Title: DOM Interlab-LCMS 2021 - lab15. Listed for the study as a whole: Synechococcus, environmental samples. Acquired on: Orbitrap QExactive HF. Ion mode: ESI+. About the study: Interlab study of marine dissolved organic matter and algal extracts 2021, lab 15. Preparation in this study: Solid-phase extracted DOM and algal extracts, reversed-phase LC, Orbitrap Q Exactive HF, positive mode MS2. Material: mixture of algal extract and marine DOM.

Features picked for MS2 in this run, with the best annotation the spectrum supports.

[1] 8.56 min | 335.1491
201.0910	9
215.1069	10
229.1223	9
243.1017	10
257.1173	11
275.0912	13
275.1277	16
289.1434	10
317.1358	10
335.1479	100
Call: Fragment formulas: 275.1277 C16H19O4+, 275.0912 C15H15O5+. The ion is C18H23O6+.

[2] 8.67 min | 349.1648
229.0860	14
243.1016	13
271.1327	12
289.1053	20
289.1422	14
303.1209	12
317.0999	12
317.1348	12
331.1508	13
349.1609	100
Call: Unassigned.

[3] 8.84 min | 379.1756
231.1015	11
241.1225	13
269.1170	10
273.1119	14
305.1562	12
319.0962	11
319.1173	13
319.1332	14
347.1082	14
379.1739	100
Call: Not annotated.

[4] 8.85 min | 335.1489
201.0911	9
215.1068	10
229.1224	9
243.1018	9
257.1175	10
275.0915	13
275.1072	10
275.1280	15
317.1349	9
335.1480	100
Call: Main product ions: 275.1280 C16H19O4+, 275.0915 C15H15O5+. The ion is C18H23O6+.

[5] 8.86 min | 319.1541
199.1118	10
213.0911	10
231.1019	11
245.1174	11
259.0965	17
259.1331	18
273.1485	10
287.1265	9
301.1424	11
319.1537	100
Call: Main product ions: 259.1331 C16H19O3+, 259.0965 C15H15O4+. The ion is C18H23O5+.

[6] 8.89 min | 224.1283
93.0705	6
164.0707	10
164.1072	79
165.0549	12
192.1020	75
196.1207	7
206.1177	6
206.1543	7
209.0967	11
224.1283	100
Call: Fragment formulas: 192.1020 C11H14NO2+, 164.1072 C10H14NO+. The ion is C12H18NO3+.

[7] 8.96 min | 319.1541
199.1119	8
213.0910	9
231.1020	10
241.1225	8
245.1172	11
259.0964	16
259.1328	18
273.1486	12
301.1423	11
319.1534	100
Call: Fragment formulas: 259.1328 C16H19O3+, 259.0964 C15H15O4+. The ion is C18H23O5+.

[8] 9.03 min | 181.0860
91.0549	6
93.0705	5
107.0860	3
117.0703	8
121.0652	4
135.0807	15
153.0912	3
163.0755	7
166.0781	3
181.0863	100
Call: Assigned ions: 135.0807 C9H11O+, 117.0703 C9H9+. The ion is C10H13O3+.

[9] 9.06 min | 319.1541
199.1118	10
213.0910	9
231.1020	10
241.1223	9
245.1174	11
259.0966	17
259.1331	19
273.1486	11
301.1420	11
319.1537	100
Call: Main product ions: 273.1486 C17H21O3+, 259.1331 C16H19O3+, 259.0966 C15H15O4+. The ion is C18H23O5+.

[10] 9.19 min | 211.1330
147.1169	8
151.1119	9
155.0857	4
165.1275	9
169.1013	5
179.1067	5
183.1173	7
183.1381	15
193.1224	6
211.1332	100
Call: Assigned ions: 183.1381 C11H19O2+, 151.1119 C10H15O+. The ion is C12H19O3+.

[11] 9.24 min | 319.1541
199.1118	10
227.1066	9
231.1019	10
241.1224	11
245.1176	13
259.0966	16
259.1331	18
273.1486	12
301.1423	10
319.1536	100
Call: Fragments: 259.1331 C16H19O3+, 259.0966 C15H15O4+, 245.1176 C15H17O3+. The ion is C18H23O5+.

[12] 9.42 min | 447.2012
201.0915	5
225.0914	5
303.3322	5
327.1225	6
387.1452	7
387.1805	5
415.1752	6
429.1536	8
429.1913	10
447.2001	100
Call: Fragments: 429.1913 C24H29O7+, 415.1752 C23H27O7+, 387.1452 C21H23O7+. The ion is C24H31O8+.

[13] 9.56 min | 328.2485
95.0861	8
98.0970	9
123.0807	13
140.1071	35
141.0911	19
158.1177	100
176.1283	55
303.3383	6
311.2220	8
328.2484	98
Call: Fragments: 176.1283 C8H18NO3+, 158.1177 C8H16NO2+, 140.1071 C8H14NO+, 123.0807 C8H11O+. [M+H]+ of C18H33NO4; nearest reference CC(C)CC1NC(=O)CCCCCCCC(C)OC(=O)CC1O, or a close isomer.

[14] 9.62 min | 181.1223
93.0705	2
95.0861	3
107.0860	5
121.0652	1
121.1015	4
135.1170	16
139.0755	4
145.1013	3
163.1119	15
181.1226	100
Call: Fragments: 163.1119 C11H15O+, 135.1170 C10H15+. [M+H]+ of Dihydroactinidiolide (C11H16O2); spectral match. CC1(C)CCCC2(C)OC(=O)C=C12. (Benzofurans)

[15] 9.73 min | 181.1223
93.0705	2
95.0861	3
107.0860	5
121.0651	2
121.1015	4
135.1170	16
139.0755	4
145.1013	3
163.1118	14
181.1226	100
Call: Main product ions: 163.1118 C11H15O+, 135.1170 C10H15+. C11H16O2, seen as [M+H]+. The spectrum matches Dihydroactinidiolide, C1CCC2(C)OC(=O)C=C2C1(C)C (MSI level 2). Compound class: Organoheterocyclic compounds / Benzofurans.

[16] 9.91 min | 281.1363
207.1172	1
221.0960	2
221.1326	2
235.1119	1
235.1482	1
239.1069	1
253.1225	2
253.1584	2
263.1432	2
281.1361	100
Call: No confident match or formula.

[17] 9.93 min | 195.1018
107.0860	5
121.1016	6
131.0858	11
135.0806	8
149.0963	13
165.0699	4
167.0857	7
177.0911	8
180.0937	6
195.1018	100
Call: Main product ions: 177.0911 C11H13O2+, 149.0963 C10H13O+, 131.0858 C10H11+. The ion is C11H15O3+.

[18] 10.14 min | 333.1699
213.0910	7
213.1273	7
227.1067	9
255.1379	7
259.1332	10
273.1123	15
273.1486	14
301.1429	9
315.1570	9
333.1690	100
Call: The ion is C19H25O5+.

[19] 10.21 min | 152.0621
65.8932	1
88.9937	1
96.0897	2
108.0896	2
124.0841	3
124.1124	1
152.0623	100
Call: Unassigned.

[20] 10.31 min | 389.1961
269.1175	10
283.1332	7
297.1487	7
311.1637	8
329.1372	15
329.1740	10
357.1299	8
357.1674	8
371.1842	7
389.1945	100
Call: Unassigned.

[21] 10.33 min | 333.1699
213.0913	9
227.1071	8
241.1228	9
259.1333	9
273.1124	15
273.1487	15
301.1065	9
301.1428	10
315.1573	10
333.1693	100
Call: Peaks explained: 273.1487 C17H21O3+, 273.1124 C16H17O4+, 259.1333 C16H19O3+, 241.1228 C16H17O2+, 227.1071 C15H15O2+, 213.0913 C14H13O2+. The ion is C19H25O5+.

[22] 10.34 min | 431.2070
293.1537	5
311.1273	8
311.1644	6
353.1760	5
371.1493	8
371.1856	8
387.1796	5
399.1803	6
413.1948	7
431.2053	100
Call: Main product ions: 399.1803 C23H27O6+, 371.1856 C22H27O5+, 371.1493 C21H23O6+, 353.1760 C22H25O4+, 311.1644 C20H23O3+, 293.1537 C20H21O2+. The ion is C24H31O7+.
Ranked candidates for C24H30O7 [M+H]+: COC(=O)C1CC23OC2C(=O)CCC3(C)C23OC2CC2(C)C(CCC24CCC(=O)O4)C13 0.15; CC1OC2OC(=O)C3(C)CC4=C(CO)C5=C(CCC4(C)C(C1=O)C23)C(C)(C)OC(=O)C5 0.09; COC(=O)C1C(O)C2=CC(=O)CCC2(C)C23OC2CC2(C)C(CCC24CCC(=O)O4)C13 0.08; COC(=O)C1CC2=CC(=O)CCC2(C)C23OC2CC2(C)C(CCC24CC(O)C(=O)O4)C13 0.06; COC(=O)C1CC2=COC(=O)CCC2(C)C23OC2CC2(C)C(CCC24CCC(=O)O4)C13 0.03; not listed 0.59

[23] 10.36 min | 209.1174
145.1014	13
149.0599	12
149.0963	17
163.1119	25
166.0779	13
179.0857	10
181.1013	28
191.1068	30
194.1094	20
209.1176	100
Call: Fragment formulas: 191.1068 C12H15O2+, 163.1119 C11H15O+, 149.0963 C10H13O+, 145.1014 C11H13+. The ion is C12H17O3+.

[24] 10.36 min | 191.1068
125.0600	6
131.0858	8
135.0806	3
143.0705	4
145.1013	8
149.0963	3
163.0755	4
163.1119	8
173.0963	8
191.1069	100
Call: Assigned ions: 173.0963 C12H13O+, 163.1119 C11H15O+, 145.1013 C11H13+, 131.0858 C10H11+. The ion is C12H15O2+.

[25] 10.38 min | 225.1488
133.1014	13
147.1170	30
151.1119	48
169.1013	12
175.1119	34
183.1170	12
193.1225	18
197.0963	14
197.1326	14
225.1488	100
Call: Assigned ions: 175.1119 C12H15O+, 151.1119 C10H15O+. Likely formula C13H20O3 ([M+H]+, ion C13H21O3+).

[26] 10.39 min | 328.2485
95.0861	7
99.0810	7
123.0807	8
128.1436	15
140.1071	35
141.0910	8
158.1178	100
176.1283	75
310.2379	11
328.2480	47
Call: Neutral losses: H2O (water) to 310.2379. Level 3: C18H33NO4 | [M+H]+ | CC(C)CC1NC(=O)CCCCCCCC(C)OC(=O)CC1O or isomer

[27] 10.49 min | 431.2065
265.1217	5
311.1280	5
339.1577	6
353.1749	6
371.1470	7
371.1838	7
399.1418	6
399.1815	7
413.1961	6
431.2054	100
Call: Peaks explained: 399.1815 C23H27O6+, 353.1749 C22H25O4+. The ion is C24H31O7+.

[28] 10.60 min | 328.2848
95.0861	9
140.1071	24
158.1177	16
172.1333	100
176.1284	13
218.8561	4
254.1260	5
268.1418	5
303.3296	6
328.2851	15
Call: Fragments: 172.1333 C9H18NO2+, 158.1177 C8H16NO2+, 140.1071 C8H14NO+. The ion is C19H38NO3+.

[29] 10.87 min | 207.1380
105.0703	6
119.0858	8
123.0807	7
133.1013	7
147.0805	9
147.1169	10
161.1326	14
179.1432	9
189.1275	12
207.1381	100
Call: Main product ions: 189.1275 C13H17O+, 161.1326 C12H17+, 147.1169 C11H15+, 147.0805 C10H11O+. The ion is C13H19O2+.

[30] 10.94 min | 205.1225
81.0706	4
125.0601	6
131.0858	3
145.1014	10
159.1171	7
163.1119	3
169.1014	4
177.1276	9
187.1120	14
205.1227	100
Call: Main product ions: 187.1120 C13H15O+, 177.1276 C12H17O+, 159.1171 C12H15+, 145.1014 C11H13+, 125.0601 C7H9O2+, 81.0706 C6H9+. The ion is C13H17O2+.

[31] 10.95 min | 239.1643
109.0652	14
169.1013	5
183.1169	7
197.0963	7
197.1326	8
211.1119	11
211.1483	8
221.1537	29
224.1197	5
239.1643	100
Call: Assigned ions: 221.1537 C14H21O2+, 169.1013 C13H13+, 109.0652 C7H9O+. The ion is C14H23O3+.

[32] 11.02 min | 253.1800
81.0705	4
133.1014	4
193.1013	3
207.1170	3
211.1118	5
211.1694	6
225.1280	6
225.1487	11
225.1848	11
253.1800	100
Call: Fragment formulas: 225.1848 C14H25O2+, 225.1487 C13H21O3+. The ion is C15H25O3+.

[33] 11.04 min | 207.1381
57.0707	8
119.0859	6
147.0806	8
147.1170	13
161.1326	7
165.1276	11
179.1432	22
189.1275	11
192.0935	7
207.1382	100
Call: Peaks explained: 189.1275 C13H17O+, 179.1432 C12H19O+, 165.1276 C11H17O+, 147.1170 C11H15+, 147.0806 C10H11O+, 57.0707 C4H9+. The ion is C13H19O2+.

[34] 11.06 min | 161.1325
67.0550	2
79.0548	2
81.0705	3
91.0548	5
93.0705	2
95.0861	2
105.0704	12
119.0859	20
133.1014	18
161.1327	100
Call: Peaks explained: 133.1014 C10H13+, 119.0859 C9H11+, 105.0704 C8H9+. The ion is C12H17+.

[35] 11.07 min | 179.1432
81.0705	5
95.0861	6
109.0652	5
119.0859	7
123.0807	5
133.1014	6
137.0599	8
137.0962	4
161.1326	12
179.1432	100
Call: Peaks explained: 161.1326 C12H17+, 119.0859 C9H11+, 95.0861 C7H11+. The ion is C12H19O+.

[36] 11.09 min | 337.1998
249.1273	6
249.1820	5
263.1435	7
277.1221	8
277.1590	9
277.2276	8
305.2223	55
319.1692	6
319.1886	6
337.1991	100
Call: Not annotated.

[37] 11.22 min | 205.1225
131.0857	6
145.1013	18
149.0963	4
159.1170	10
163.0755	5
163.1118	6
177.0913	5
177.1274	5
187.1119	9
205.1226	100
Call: Fragment formulas: 159.1170 C12H15+, 145.1013 C11H13+. The ion is C13H17O2+.

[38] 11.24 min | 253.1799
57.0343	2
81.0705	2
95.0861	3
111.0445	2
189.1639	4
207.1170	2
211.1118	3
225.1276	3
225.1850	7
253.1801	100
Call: Main product ions: 225.1850 C14H25O2+, 189.1639 C14H21+, 111.0445 C6H7O2+, 95.0861 C7H11+, 81.0705 C6H9+, 57.0343 C3H5O+. The ion is C15H25O3+.
